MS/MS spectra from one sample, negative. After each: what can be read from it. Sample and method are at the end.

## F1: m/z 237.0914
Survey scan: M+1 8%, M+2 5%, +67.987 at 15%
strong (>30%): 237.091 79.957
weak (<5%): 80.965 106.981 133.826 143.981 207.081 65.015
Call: 4-(2-Hydroxyethyl)-1-piperazineethanesulfonic acid, O=S(=O)(O)CCN1CCN(CCO)CC1; C8H18N2O4S, [M-H]-. No standard was run. Class: Diazinanes. (p = 0.94). Eluted at 8.0 min. Energy setting: 57.
Candidates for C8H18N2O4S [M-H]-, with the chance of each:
  4-(2-Hydroxyethyl)-1-piperazineethanesulfonic acid, O=S(=O)(O)CCN1CCN(CCO)CC1: 94%
  something else: 6%

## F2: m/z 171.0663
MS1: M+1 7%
strong (>30%): 127.076 [C7H11O2- (CO2 lost)]
medium (5-30%): 171.066 [precursor] 124.891
weak (<5%): 126.881 142.992 92.996 99.926 104.996 113.114 104.931
Call: Ion C8H11O4-, likely [M-H]- of C8H12O4; structure open. (p = 0.99). Eluted at 4.4 min. Energy setting: 57.
Candidates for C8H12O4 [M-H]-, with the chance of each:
  1,4-Cyclohexanedicarboxylic acid, O=C(O)C1CCC(C(=O)O)CC1: 31%
  1,3-Cyclohexanedicarboxylic acid, O=C(O)C1CCCC(C(=O)O)C1: 6%
  cyclohexane-1,1-dicarboxylic acid, O=C(O)C1(C(=O)O)CCCCC1: 5%
  1,2-Cyclohexanedicarboxylic acid, O=C(O)C1CCCCC1C(=O)O: 4%
  something else: 54%

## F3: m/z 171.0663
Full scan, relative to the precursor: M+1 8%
strong (>30%): 127.076 [C7H11O2- (CO2 lost)]
medium (5-30%): 171.066 [precursor] 126.881 92.996 124.891
weak (<5%): 104.996 99.926 143.079 79.007
Call: Ion C8H11O4-, likely [M-H]- of C8H12O4; structure open. (p = 0.99). Eluted at 4.5 min. Energy setting: 57.
Candidates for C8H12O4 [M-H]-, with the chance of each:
  1,4-Cyclohexanedicarboxylic acid, O=C(O)C1CCC(C(=O)O)CC1: 31%
  1,3-Cyclohexanedicarboxylic acid, O=C(O)C1CCCC(C(=O)O)C1: 6%
  cyclohexane-1,1-dicarboxylic acid, O=C(O)C1(C(=O)O)CCCCC1: 5%
  1,2-Cyclohexanedicarboxylic acid, O=C(O)C1CCCCC1C(=O)O: 4%
  something else: 54%

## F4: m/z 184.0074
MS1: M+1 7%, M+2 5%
strong (>30%): 184.007 [precursor]
medium (5-30%): 141.001 [C6H5O2S- (HNCO lost)] 63.962 93.035 [C6H5O- (CHNO2S lost)] 83.874 57.964
Call: Ion C7H6NO3S-, likely [M-H]- of C7H7NO3S; structure open. (p = 0.93). Eluted at 7.6 min. Energy setting: 57.
Candidates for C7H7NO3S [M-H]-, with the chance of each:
  4-(oxaziridin-3-yl)benzenesulfinic acid, O=S(O)c1ccc(C2NO2)cc1: 24%
  3-sulfonylcyclohexa-1,5-diene-1-carboxamide, NC(=O)C1=CC(=S(=O)=O)CC=C1: 6%
  3-(benzenesulfonyl)oxaziridine, O=S(=O)(c1ccccc1)C1NO1: 6%
  something else: 64%

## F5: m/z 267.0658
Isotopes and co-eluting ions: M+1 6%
strong (>30%): 267.066 [precursor] 79.957 106.981 [C2H3O3S-]
medium (5-30%): 80.965 [HO3S-] 131.083 [C5H11N2O2-] 220.846
Call: Ion C8H15N2O6S-, likely [M-H]- of C8H16N2O6S; structure open. (p = 0.97). Eluted at 7.4 min. Energy setting: 57.
Candidates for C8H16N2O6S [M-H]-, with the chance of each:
  O=CN(CCO)CCN(C=O)CCS(=O)(=O)O: 48%
  something else: 52%

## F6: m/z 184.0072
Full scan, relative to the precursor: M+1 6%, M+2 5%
strong (>30%): 184.007 [precursor] 141.002 [C6H5O2S- (HNCO lost)] 63.962
medium (5-30%): 93.034 [C6H5O- (CHNO2S lost)] 55.948
Call: Ion C7H6NO3S-, likely [M-H]- of C7H7NO3S; structure open. Class: Benzene and substituted derivatives. (p = 0.99). Eluted at 7.7 min. Energy setting: 57.
Candidates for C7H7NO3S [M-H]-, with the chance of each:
  benzenesulfonylformamide, NC(=O)S(=O)(=O)c1ccccc1: 19%
  O=S(=O)(C=NO)c1ccccc1 (in silico): 9%
  N-(benzenesulfonyl)formamide, O=CNS(=O)(=O)c1ccccc1: 5%
  something else: 67%

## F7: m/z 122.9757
strong (>30%): 79.957 122.976 [precursor] 94.981 [CH3O3S- (CO lost)]
Call: Ion C2H3O4S-, likely [M-H]- of C2H4O4S; structure open. Class: Organic sulfonic acids and derivatives. (p = 1.00). Eluted at 4.4 min. Energy setting: 57.
Candidates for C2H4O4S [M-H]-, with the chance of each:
  Sulfoacetaldehyde, O=CCS(=O)(=O)O: 48%
  oxirane-2-sulfonic acid, O=S(=O)(O)C1CO1: 4%
  something else: 48%

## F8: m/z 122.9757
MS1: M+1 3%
strong (>30%): 79.957 122.976 [precursor] 94.981 [CH3O3S- (CO lost)]
medium (5-30%): 55.910
Call: Ion C2H3O4S-, likely [M-H]- of C2H4O4S; structure open. (p = 0.90). Eluted at 4.4 min. Energy setting: 57.
Candidates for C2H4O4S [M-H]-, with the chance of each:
  Sulfoacetaldehyde, O=CCS(=O)(=O)O: 40%
  methyl oxomethanesulfonate, COS(=O)(=O)C=O: 3%
  ethenyl hydrogen sulfate, C=COS(=O)(=O)O: 3%
  something else: 54%

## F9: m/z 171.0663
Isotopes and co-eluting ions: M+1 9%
strong (>30%): 127.076 [C7H11O2- (CO2 lost)]
medium (5-30%): 171.066 [precursor] 124.891 126.881
weak (<5%): 92.996 142.992 99.926 128.081 149.916 61.988
Call: Ion C8H11O4-, likely [M-H]- of C8H12O4; structure open. (p = 0.99). Eluted at 4.6 min. Energy setting: 57.
Candidates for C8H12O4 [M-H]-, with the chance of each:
  1,4-Cyclohexanedicarboxylic acid, O=C(O)C1CCC(C(=O)O)CC1: 30%
  1,3-Cyclohexanedicarboxylic acid, O=C(O)C1CCCC(C(=O)O)C1: 6%
  cyclohexane-1,1-dicarboxylic acid, O=C(O)C1(C(=O)O)CCCCC1: 5%
  1,2-Cyclohexanedicarboxylic acid, O=C(O)C1CCCCC1C(=O)O: 4%
  something else: 55%

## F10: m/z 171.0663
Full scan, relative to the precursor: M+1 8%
strong (>30%): 127.076 [C7H11O2- (CO2 lost)]
medium (5-30%): 171.066 [precursor] 126.881
weak (<5%): 124.892 92.996 89.054
Call: Ion C8H11O4-, likely [M-H]- of C8H12O4; structure open. (p = 0.99). Eluted at 4.8 min. Energy setting: 57.

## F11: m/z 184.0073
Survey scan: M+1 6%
strong (>30%): 184.007 [precursor] 141.001 [C6H5O2S- (HNCO lost)]
medium (5-30%): 63.962 116.929 160.030
Call: Ion C7H6NO3S-, likely [M-H]- of C7H7NO3S; structure open. (p = 0.99). Eluted at 7.5 min. Energy setting: 57.
Candidates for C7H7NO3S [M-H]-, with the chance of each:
  benzenesulfonylformamide, NC(=O)S(=O)(=O)c1ccccc1: 13%
  something else: 87%

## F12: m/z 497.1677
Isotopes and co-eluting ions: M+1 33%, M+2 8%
strong (>30%): 497.168 [precursor] 171.984 [C6H4O4S-•] 108.022 [C6H4O2-•]
medium (5-30%): 79.957 93.035 [C6H5O-] 172.991 [C6H5O4S-]
weak (<5%): 417.214 265.993 445.152 61.904 71.047 86.004
Call: Ion C24H33O7S2-, likely [M-H]- of C24H34O7S2; structure open. Class: Benzene and substituted derivatives. (p = 0.99). Eluted at 5.5 min. Energy setting: 57.
Candidates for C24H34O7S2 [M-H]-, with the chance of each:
  4-dodecyl-2-(4-sulfophenoxy)benzenesulfonic acid, CCCCCCCCCCCCc1ccc(S(=O)(=O)O)c(Oc2ccc(S(=O)(=O)O)cc2)c1: 22%
  2-dodecyl-4-(4-sulfophenoxy)benzenesulfonic acid, CCCCCCCCCCCCc1cc(Oc2ccc(S(=O)(=O)O)cc2)ccc1S(=O)(=O)O: 7%
  2-dodecyl-6-(4-sulfophenoxy)benzenesulfonic acid, CCCCCCCCCCCCc1cccc(Oc2ccc(S(=O)(=O)O)cc2)c1S(=O)(=O)O: 7%
  2-dodecyl-3-(2-sulfophenoxy)benzenesulfonic acid, CCCCCCCCCCCCc1c(Oc2ccccc2S(=O)(=O)O)cccc1S(=O)(=O)O: 5%
  5-dodecyl-2-(4-sulfophenoxy)benzenesulfonic acid, CCCCCCCCCCCCc1ccc(Oc2ccc(S(=O)(=O)O)cc2)c(S(=O)(=O)O)c1: 4%
  something else: 55%

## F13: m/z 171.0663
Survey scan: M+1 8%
strong (>30%): 127.076 [C7H11O2- (CO2 lost)]
medium (5-30%): 171.066 [precursor] 99.926
weak (<5%): 126.881 124.891 92.996 104.996 115.921
Call: Ion C8H11O4-, likely [M-H]- of C8H12O4; structure open. (p = 0.99). Eluted at 4.4 min. Energy setting: 57.
Candidates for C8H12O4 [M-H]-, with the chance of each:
  1,4-Cyclohexanedicarboxylic acid, O=C(O)C1CCC(C(=O)O)CC1: 31%
  1,3-Cyclohexanedicarboxylic acid, O=C(O)C1CCCC(C(=O)O)C1: 6%
  cyclohexane-1,1-dicarboxylic acid, O=C(O)C1(C(=O)O)CCCCC1: 5%
  1,2-Cyclohexanedicarboxylic acid, O=C(O)C1CCCCC1C(=O)O: 4%
  something else: 54%

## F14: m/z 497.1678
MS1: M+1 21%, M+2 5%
strong (>30%): 497.167 [precursor] 171.983 [C6H4O4S-•] 108.022 [C6H4O2-•]
medium (5-30%): 93.035 [C6H5O-] 79.957 172.991 [C6H5O4S-] 417.210 [C24H33O4S- (SO3 lost)]
weak (<5%): 289.053 [C15H13O4S-] 425.869 81.096 287.905 186.017 62.928 103.052 95.898
Call: Ion C24H33O7S2-, likely [M-H]- of C24H34O7S2; structure open. Class: Benzene and substituted derivatives. (p = 0.99). Eluted at 5.2 min. Energy setting: 57.
Candidates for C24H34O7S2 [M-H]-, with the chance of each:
  4-dodecyl-2-(4-sulfophenoxy)benzenesulfonic acid, CCCCCCCCCCCCc1ccc(S(=O)(=O)O)c(Oc2ccc(S(=O)(=O)O)cc2)c1: 22%
  2-dodecyl-4-(4-sulfophenoxy)benzenesulfonic acid, CCCCCCCCCCCCc1cc(Oc2ccc(S(=O)(=O)O)cc2)ccc1S(=O)(=O)O: 7%
  2-dodecyl-6-(4-sulfophenoxy)benzenesulfonic acid, CCCCCCCCCCCCc1cccc(Oc2ccc(S(=O)(=O)O)cc2)c1S(=O)(=O)O: 7%
  2-dodecyl-3-(2-sulfophenoxy)benzenesulfonic acid, CCCCCCCCCCCCc1c(Oc2ccccc2S(=O)(=O)O)cccc1S(=O)(=O)O: 5%
  5-dodecyl-2-(4-sulfophenoxy)benzenesulfonic acid, CCCCCCCCCCCCc1ccc(Oc2ccc(S(=O)(=O)O)cc2)c(S(=O)(=O)O)c1: 4%
  something else: 55%

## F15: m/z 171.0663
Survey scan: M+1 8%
strong (>30%): 127.076 [C7H11O2- (CO2 lost)]
medium (5-30%): 171.066 [precursor] 126.881
weak (<5%): 124.891 104.996 127.049 142.993 75.105 114.137
Call: Ion C8H11O4-, likely [M-H]- of C8H12O4; structure open. (p = 0.99). Eluted at 4.8 min. Energy setting: 57.
Candidates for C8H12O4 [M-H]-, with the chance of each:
  1,4-Cyclohexanedicarboxylic acid, O=C(O)C1CCC(C(=O)O)CC1: 31%
  1,3-Cyclohexanedicarboxylic acid, O=C(O)C1CCCC(C(=O)O)C1: 6%
  cyclohexane-1,1-dicarboxylic acid, O=C(O)C1(C(=O)O)CCCCC1: 5%
  1,2-Cyclohexanedicarboxylic acid, O=C(O)C1CCCCC1C(=O)O: 4%
  something else: 54%

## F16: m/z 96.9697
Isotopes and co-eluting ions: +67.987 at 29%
strong (>30%): 78.959 [O3P- (H2O lost)]
medium (5-30%): 96.969 [precursor]
weak (<5%): 79.957
Call: The ion is H2O4P-. May be an in-source fragment. (p = 0.98). Eluted at 9.3 min. Energy setting: 57.

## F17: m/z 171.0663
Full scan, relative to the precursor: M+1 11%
strong (>30%): 127.076 [C7H11O2- (CO2 lost)] 126.881
medium (5-30%): 171.066 [precursor] 124.892 92.996 104.996 142.992
weak (<5%): 100.062
Call: Ion C8H11O4-, likely [M-H]- of C8H12O4; structure open. (p = 0.98). Eluted at 4.9 min. Energy setting: 57.
Candidates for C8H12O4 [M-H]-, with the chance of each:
  1,4-Cyclohexanedicarboxylic acid, O=C(O)C1CCC(C(=O)O)CC1: 30%
  1,3-Cyclohexanedicarboxylic acid, O=C(O)C1CCCC(C(=O)O)C1: 6%
  cyclohexane-1,1-dicarboxylic acid, O=C(O)C1(C(=O)O)CCCCC1: 5%
  1,2-Cyclohexanedicarboxylic acid, O=C(O)C1CCCCC1C(=O)O: 4%
  something else: 55%

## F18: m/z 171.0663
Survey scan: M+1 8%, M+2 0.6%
strong (>30%): 127.076 [C7H11O2- (CO2 lost)]
medium (5-30%): 171.066 [precursor]
weak (<5%): 124.891 126.881 92.996 127.053 104.996 127.105 61.988 94.964
Call: Ion C8H11O4-, likely [M-H]- of C8H12O4; structure open. (p = 0.99). Eluted at 4.7 min. Energy setting: 57.
Candidates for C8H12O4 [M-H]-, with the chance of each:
  1,4-Cyclohexanedicarboxylic acid, O=C(O)C1CCC(C(=O)O)CC1: 31%
  1,3-Cyclohexanedicarboxylic acid, O=C(O)C1CCCC(C(=O)O)C1: 6%
  cyclohexane-1,1-dicarboxylic acid, O=C(O)C1(C(=O)O)CCCCC1: 5%
  1,2-Cyclohexanedicarboxylic acid, O=C(O)C1CCCCC1C(=O)O: 4%
  something else: 54%

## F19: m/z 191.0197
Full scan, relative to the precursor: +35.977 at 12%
strong (>30%): 111.009 [C5H3O3- (CH4O4 lost)] 102.949 87.009 [C3H3O3-] 85.029 [C4H5O2-]
medium (5-30%): 146.938 191.019 [precursor] 87.925 129.019 [C5H5O4- (CH2O3 lost)] 57.034 [C3H5O-] 136.055
weak (<5%): 51.014
Call: Citric acid, C6H8O7, [M-H]-, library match (level 2). SMILES C(=O)(O)CC(O)(CC(=O)O)C(=O)O. (Organic acids and derivatives > Carboxylic acids and derivatives). Eluted at 8.6 min. Energy setting: 57.

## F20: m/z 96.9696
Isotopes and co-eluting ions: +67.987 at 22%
strong (>30%): 78.959 [O3P- (H2O lost)]
medium (5-30%): 96.970 [precursor]
weak (<5%): 79.957
Call: The ion is H2O4P-. May be an in-source fragment. (p = 0.98). Eluted at 9.2 min. Energy setting: 57.

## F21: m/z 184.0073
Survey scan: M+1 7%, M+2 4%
strong (>30%): 184.007 [precursor] 141.002 [C6H5O2S- (HNCO lost)]
medium (5-30%): 63.962 93.035 [C6H5O- (CHNO2S lost)] 104.913
Call: Ion C7H6NO3S-, likely [M-H]- of C7H7NO3S; structure open. Class: Benzene and substituted derivatives. (p = 0.99). Eluted at 7.2 min. Energy setting: 57.
Candidates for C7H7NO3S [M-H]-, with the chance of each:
  benzenesulfonylformamide, NC(=O)S(=O)(=O)c1ccccc1: 19%
  O=S(=O)(C=NO)c1ccccc1 (in silico): 9%
  N-(benzenesulfonyl)formamide, O=CNS(=O)(=O)c1ccccc1: 5%
  something else: 67%

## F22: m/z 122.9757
strong (>30%): 79.957 122.975 [precursor]
medium (5-30%): 94.981 [CH3O3S- (CO lost)] 95.014 87.059
Call: Ion C2H3O4S-, likely [M-H]- of C2H4O4S; structure open. Class: Organic sulfonic acids and derivatives. (p = 0.98). Eluted at 4.6 min. Energy setting: 57.
Candidates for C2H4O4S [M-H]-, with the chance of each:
  Sulfoacetaldehyde, O=CCS(=O)(=O)O: 48%
  oxirane-2-sulfonic acid, O=S(=O)(O)C1CO1: 4%
  something else: 48%

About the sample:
Mass spectrometer: Thermo Q Exactive HF hybrid Orbitrap
This injection: run type: blank
Title: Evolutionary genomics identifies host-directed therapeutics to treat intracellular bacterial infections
